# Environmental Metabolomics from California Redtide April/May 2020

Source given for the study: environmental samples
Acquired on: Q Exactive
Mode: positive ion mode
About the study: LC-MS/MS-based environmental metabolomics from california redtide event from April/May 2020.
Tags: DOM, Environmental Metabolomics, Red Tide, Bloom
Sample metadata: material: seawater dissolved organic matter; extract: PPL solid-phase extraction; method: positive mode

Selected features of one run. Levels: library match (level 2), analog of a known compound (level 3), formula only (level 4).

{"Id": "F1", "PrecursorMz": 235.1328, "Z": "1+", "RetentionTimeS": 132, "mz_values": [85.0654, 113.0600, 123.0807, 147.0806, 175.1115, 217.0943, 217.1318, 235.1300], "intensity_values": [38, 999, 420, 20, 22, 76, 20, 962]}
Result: No confident match or formula.

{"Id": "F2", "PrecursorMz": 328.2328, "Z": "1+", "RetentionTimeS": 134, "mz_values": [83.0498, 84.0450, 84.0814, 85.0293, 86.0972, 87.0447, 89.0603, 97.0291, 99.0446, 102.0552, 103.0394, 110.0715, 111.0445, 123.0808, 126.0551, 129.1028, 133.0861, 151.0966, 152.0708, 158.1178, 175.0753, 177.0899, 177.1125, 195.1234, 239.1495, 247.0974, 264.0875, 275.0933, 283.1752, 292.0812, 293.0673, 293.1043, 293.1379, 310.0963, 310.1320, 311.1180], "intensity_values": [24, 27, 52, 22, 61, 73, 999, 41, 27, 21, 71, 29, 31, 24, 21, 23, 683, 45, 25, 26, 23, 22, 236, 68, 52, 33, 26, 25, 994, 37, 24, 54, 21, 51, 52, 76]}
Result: C14H34NO7+; most likely C14H30O7 as [M+NH4]+. No structure assigned. Class: Organooxygen compounds. Estimated probability 0.95.
Peaks:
m/z 87.0447 C4H7O2+
m/z 89.0603 C4H9O2+
m/z 97.0291 C5H5O2+
m/z 103.0394 C4H7O3+
m/z 151.0966 C6H15O4+
m/z 177.1125 C8H17O4+
m/z 195.1234 C8H19O5+
m/z 239.1495 C10H23O6+ loss of C4H11NO
m/z 283.1752 C12H27O7+ loss of C2H7N

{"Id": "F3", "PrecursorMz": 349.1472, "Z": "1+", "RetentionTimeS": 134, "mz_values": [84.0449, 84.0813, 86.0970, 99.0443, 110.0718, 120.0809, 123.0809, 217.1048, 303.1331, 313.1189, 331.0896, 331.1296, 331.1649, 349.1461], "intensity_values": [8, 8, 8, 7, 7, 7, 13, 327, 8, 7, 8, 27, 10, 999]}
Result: Unknown.

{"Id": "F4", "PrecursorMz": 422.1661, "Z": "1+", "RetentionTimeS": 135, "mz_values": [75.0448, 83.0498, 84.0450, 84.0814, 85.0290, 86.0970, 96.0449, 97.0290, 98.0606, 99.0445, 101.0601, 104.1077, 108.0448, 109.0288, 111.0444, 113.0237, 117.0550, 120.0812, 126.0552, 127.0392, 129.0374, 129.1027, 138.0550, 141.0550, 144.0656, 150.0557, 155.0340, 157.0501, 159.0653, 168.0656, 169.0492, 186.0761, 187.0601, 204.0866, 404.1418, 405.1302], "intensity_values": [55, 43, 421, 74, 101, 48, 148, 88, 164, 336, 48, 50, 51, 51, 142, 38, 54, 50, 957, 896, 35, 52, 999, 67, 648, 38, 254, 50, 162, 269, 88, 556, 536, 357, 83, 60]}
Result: Ion formula C17H28NO11+; adduct and structure open. Class: Organooxygen compounds. Estimated probability 1.00.
Peaks:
m/z 75.0448 C3H7O2+
m/z 83.0498 C5H7O+
m/z 84.0450 C4H6NO+
m/z 84.0814 C5H10N+
m/z 85.0290 C4H5O2+
m/z 86.0970 C5H12N+
m/z 96.0449 C5H6NO+
m/z 97.0290 C5H5O2+
m/z 98.0606 C5H8NO+
m/z 99.0445 C5H7O2+
m/z 101.0601 C5H9O2+
m/z 104.1077 C5H14NO+
m/z 108.0448 C6H6NO+
m/z 109.0288 C6H5O2+
m/z 111.0444 C6H7O2+
m/z 117.0550 C5H9O3+
m/z 120.0812 C8H10N+
m/z 126.0552 C6H8NO2+
m/z 127.0392 C6H7O3+
m/z 138.0550 C7H8NO2+
m/z 141.0550 C7H9O3+
m/z 144.0656 C6H10NO3+
m/z 155.0340 C7H7O4+
m/z 157.0501 C7H9O4+
m/z 159.0653 C7H11O4+
m/z 168.0656 C8H10NO3+
m/z 169.0492 C8H9O4+
m/z 186.0761 C8H12NO4+
m/z 187.0601 C8H11O5+
m/z 204.0866 C8H14NO5+

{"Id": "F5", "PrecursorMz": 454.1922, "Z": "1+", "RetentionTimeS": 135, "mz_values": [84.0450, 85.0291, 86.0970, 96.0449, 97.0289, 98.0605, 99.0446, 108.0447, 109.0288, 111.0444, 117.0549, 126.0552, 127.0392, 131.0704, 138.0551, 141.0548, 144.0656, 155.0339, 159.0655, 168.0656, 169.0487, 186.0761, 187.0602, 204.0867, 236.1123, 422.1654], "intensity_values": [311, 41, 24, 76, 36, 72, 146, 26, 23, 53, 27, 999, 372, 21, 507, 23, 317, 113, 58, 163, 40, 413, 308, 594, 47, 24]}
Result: Ion formula C18H32NO12+; adduct and structure open. Class: Organooxygen compounds. Estimated probability 1.00.
Peaks:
m/z 84.0450 C4H6NO+
m/z 85.0291 C4H5O2+
m/z 96.0449 C5H6NO+
m/z 98.0605 C5H8NO+
m/z 99.0446 C5H7O2+
m/z 111.0444 C6H7O2+
m/z 126.0552 C6H8NO2+
m/z 127.0392 C6H7O3+
m/z 138.0551 C7H8NO2+
m/z 144.0656 C6H10NO3+
m/z 155.0339 C7H7O4+
m/z 159.0655 C7H11O4+
m/z 168.0656 C8H10NO3+
m/z 186.0761 C8H12NO4+
m/z 187.0602 C8H11O5+
m/z 204.0867 C8H14NO5+

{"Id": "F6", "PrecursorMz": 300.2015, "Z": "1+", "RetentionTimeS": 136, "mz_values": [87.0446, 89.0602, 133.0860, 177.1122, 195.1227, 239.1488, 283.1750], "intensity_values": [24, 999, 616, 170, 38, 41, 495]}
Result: Best structure, with high confidence: Hexaethylene glycol, OCCOCCOCCOCCOCCOCCO (C12H26O7, [M+NH4]+). Class: Organooxygen compounds. Estimated probability 0.95.
Structure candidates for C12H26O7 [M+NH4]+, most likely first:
Hexaethylene glycol, OCCOCCOCCOCCOCCOCCO 0.95
other 0.05
Peaks:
m/z 89.0602 C4H9O2+ (piece *CCOCCO)
m/z 239.1488 C10H23O6+ (piece *OCCOCCOCCOCCOCCO)
m/z 283.1750 C12H27O7+ loss of NH3

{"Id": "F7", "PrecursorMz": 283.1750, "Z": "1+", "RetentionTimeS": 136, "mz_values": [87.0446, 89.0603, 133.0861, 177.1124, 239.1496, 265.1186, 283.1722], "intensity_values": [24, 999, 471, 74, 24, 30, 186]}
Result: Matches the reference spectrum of Hexaethylene glycol. Formula C12H26O7, ion [M+H]+, structure OCCOCCOCCOCCOCCOCCO. (Organooxygen compounds) Possibly an in-source product of F2.
Peaks:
m/z 87.0446 C4H7O2+
m/z 89.0603 C4H9O2+ (piece *CCOCCO)
m/z 177.1124 C8H17O4+ (piece *CCOCCOCCOCCO)
m/z 239.1496 C10H23O6+ loss of C2H4O

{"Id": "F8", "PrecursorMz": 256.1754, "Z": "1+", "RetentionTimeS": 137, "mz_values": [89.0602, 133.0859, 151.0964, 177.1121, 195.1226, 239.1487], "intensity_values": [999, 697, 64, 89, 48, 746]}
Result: Best structure, with high confidence: pentaethylene glycol, OCCOCCOCCOCCOCCO (C10H22O6, [M+NH4]+). Class: Organooxygen compounds. Estimated probability 0.91.
Structure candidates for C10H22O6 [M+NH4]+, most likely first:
pentaethylene glycol, OCCOCCOCCOCCOCCO 0.91
other 0.09
Peaks:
m/z 89.0602 C4H9O2+ (piece *CCOCCO)
m/z 151.0964 C6H15O4+ (piece *OCCOCCOCCO)
m/z 177.1121 C8H17O4+ (piece *CCOCCOCCOCCO)
m/z 195.1226 C8H19O5+ (piece *OCCOCCOCCOCCO)
m/z 239.1487 C10H23O6+ loss of NH3

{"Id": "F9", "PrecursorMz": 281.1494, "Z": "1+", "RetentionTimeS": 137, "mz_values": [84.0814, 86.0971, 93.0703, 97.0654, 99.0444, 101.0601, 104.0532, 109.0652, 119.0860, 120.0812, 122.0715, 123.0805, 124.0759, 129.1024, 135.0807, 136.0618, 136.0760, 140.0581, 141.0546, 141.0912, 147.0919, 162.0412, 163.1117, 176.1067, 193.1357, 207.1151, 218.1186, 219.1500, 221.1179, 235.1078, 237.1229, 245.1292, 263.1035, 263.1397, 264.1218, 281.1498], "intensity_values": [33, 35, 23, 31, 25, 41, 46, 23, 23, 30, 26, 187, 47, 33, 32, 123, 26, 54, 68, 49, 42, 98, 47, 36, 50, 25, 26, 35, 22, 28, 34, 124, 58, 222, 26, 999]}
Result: Tentative composition C14H21N2O4+. Estimated probability 0.55.
Peaks:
m/z 84.0814 C5H10N+
m/z 86.0971 C5H12N+
m/z 93.0703 C7H9+
m/z 97.0654 C6H9O+
m/z 99.0444 C5H7O2+
m/z 101.0601 C5H9O2+
m/z 109.0652 C7H9O+
m/z 119.0860 C9H11+
m/z 120.0812 C8H10N+
m/z 124.0759 C7H10NO+
m/z 129.1024 C6H13N2O+
m/z 136.0760 C8H10NO+
m/z 140.0581 C6H8N2O2+•
m/z 141.0546 C7H9O3+
m/z 141.0912 C8H13O2+
m/z 147.0919 C9H11N2+
m/z 163.1117 C11H15O+
m/z 176.1067 C11H14NO+
m/z 218.1186 C13H16NO2+ loss of CH5NO2
m/z 219.1500 C13H19N2O+ loss of CH2O3
m/z 221.1179 C13H17O3+ loss of CH4N2O
m/z 235.1078 C12H15N2O3+ loss of C2H6O
m/z 245.1292 C14H17N2O2+ loss of 2 H2O
m/z 263.1397 C14H19N2O3+ loss of H2O
m/z 281.1498 C14H21N2O4+ precursor

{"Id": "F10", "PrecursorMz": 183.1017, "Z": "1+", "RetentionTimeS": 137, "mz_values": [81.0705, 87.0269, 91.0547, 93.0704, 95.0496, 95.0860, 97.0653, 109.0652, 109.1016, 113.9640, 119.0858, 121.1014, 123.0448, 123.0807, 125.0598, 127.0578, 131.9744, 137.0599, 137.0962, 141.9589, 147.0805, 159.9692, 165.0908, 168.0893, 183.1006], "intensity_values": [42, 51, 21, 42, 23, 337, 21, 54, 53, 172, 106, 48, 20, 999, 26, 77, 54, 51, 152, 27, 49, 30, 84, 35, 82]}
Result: C10H15O3+; most likely C10H14O3 as [M+H]+. No structure assigned. Estimated probability 0.77.
Peaks:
m/z 81.0705 C6H9+
m/z 93.0704 C7H9+ loss of C3H6O3
m/z 95.0860 C7H11+ loss of C3H4O3
m/z 109.0652 C7H9O+ loss of C3H6O2
m/z 109.1016 C8H13+ loss of C2H2O3
m/z 119.0858 C9H11+ loss of CH2O2 + H2O
m/z 137.0599 C8H9O2+ loss of C2H6O
m/z 147.0805 C10H11O+ loss of 2 H2O
m/z 165.0908 C10H13O2+ loss of H2O
m/z 183.1006 C10H15O3+ precursor

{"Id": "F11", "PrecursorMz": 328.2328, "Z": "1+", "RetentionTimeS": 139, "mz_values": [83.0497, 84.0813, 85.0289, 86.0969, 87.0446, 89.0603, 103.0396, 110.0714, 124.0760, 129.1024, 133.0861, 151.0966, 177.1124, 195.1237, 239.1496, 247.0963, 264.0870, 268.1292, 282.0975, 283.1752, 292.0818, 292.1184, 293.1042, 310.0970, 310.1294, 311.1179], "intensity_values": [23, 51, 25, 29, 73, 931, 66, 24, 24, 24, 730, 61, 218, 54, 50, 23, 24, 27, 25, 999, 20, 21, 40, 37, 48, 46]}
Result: C14H34NO7+; most likely C14H30O7 as [M+NH4]+. No structure assigned. Class: Organooxygen compounds. Estimated probability 0.96.
Peaks:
m/z 87.0446 C4H7O2+
m/z 89.0603 C4H9O2+
m/z 103.0396 C4H7O3+
m/z 151.0966 C6H15O4+
m/z 177.1124 C8H17O4+
m/z 195.1237 C8H19O5+
m/z 239.1496 C10H23O6+ loss of C4H11NO
m/z 283.1752 C12H27O7+ loss of C2H7N

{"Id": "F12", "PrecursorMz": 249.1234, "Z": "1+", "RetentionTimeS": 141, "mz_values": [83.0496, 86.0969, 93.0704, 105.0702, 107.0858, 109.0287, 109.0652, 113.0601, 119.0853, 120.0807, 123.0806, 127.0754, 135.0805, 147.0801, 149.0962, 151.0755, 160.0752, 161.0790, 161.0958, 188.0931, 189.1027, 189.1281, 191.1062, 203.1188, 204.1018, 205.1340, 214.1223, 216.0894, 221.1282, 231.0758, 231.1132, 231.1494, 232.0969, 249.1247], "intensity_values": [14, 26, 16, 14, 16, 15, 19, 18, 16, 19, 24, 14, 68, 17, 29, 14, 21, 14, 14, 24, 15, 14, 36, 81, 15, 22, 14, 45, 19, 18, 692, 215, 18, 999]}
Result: Ion formula C13H17N2O3+; adduct and structure open. Estimated probability 1.00.
Structure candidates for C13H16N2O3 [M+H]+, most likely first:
CC1=C(N2CC2)C(=O)C(CCO)=C(N2CC2)C1=O 0.07
Cc1c(CO)c2c(n1C)C(=O)C=C(N(C)C)C2=O 0.07
other 0.86
Peaks:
m/z 191.1062 C12H15O2+ loss of CH2N2O
m/z 203.1188 C12H15N2O+ loss of CH2O2
m/z 231.1132 C13H15N2O2+ loss of H2O
m/z 249.1247 C13H17N2O3+ precursor

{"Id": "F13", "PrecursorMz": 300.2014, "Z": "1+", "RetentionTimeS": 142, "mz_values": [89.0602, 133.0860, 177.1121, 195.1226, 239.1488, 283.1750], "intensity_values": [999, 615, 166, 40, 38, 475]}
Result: Best structure, with high confidence: Hexaethylene glycol, OCCOCCOCCOCCOCCOCCO (C12H26O7, [M+NH4]+). Estimated probability 0.95.
Structure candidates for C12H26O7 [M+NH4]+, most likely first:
Hexaethylene glycol, OCCOCCOCCOCCOCCOCCO 0.95
other 0.05
Peaks:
m/z 89.0602 C4H9O2+ (piece *CCOCCO)
m/z 283.1750 C12H27O7+ loss of NH3

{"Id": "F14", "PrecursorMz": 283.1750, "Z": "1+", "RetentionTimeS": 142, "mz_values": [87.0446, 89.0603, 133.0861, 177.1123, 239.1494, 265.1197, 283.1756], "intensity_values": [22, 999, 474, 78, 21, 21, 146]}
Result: [M+H]+ of Hexaethylene glycol (C12H26O7); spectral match. OCCOCCOCCOCCOCCOCCO. Compound class: Organooxygen compounds. May be an in-source fragment of F11.
Peaks:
m/z 87.0446 C4H7O2+
m/z 89.0603 C4H9O2+ (piece *CCOCCO)
m/z 177.1123 C8H17O4+ (piece *CCOCCOCCOCCO)
m/z 239.1494 C10H23O6+ loss of C2H4O
m/z 283.1756 C12H27O7+ precursor

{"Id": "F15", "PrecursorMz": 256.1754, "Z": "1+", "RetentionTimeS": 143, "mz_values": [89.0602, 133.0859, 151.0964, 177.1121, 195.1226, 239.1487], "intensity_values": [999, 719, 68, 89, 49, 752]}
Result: Best structure, with high confidence: pentaethylene glycol, OCCOCCOCCOCCOCCO (C10H22O6, [M+NH4]+). Class: Organooxygen compounds. Estimated probability 0.91.
Structure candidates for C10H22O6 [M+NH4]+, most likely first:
pentaethylene glycol, OCCOCCOCCOCCOCCO 0.91
other 0.09
Peaks:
m/z 89.0602 C4H9O2+ (piece *CCOCCO)
m/z 151.0964 C6H15O4+ (piece *OCCOCCOCCO)
m/z 177.1121 C8H17O4+ (piece *CCOCCOCCOCCO)
m/z 195.1226 C8H19O5+ (piece *OCCOCCOCCOCCO)
m/z 239.1487 C10H23O6+ loss of NH3

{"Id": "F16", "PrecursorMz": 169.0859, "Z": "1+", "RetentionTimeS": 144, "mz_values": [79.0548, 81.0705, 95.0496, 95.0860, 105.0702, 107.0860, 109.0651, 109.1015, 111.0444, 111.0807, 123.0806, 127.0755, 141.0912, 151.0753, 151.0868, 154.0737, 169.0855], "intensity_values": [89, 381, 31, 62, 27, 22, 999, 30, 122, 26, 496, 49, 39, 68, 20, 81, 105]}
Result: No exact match. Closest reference: 3-hydroxy-4,6-nonadienoic acid, CCC=CC=CC(O)CC(=O)O ([M+H-H2O]+ 153.0910), shifted by +15.9949 (+O). Ion formula C9H13O3+. The scaffold is a hypothesis.
Peaks:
m/z 79.0548 C6H7+ loss of C3H6O3
m/z 81.0705 C6H9+ loss of C3H4O3
m/z 95.0496 C6H7O+ loss of C3H6O2
m/z 105.0702 C8H9+ loss of CH2O2 + H2O
m/z 107.0860 C8H11+ loss of CH2O3
m/z 109.0651 C7H9O+ loss of C2H4O2
m/z 111.0444 C6H7O2+ loss of C3H6O
m/z 111.0807 C7H11O+ loss of C2H2O2
m/z 127.0755 C7H11O2+ loss of C2H2O
m/z 151.0753 C9H11O2+ loss of H2O
m/z 169.0855 C9H13O3+ precursor

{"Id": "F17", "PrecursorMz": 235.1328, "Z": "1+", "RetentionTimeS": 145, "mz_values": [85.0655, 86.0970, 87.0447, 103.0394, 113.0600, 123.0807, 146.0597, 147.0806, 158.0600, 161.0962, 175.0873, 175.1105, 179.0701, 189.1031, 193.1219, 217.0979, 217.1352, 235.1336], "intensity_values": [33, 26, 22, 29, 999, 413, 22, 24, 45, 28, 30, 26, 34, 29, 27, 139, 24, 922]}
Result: Ion formula C14H19O3+; adduct and structure open. Estimated probability 1.00.
Peaks:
m/z 113.0600 C6H9O2+
m/z 235.1336 C14H19O3+ precursor

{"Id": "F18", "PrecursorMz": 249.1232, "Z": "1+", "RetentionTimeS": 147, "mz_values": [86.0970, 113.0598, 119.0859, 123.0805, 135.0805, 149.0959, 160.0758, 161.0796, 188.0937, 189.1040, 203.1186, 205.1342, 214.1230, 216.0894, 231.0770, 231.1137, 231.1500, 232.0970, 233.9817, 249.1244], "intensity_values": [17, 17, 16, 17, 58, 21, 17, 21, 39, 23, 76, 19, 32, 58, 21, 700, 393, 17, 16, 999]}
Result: Ion formula C13H17N2O3+; adduct and structure open. Estimated probability 0.92.
Peaks:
m/z 203.1186 C12H15N2O+ loss of CH2O2
m/z 231.1137 C13H15N2O2+ loss of H2O
m/z 249.1244 C13H17N2O3+ precursor
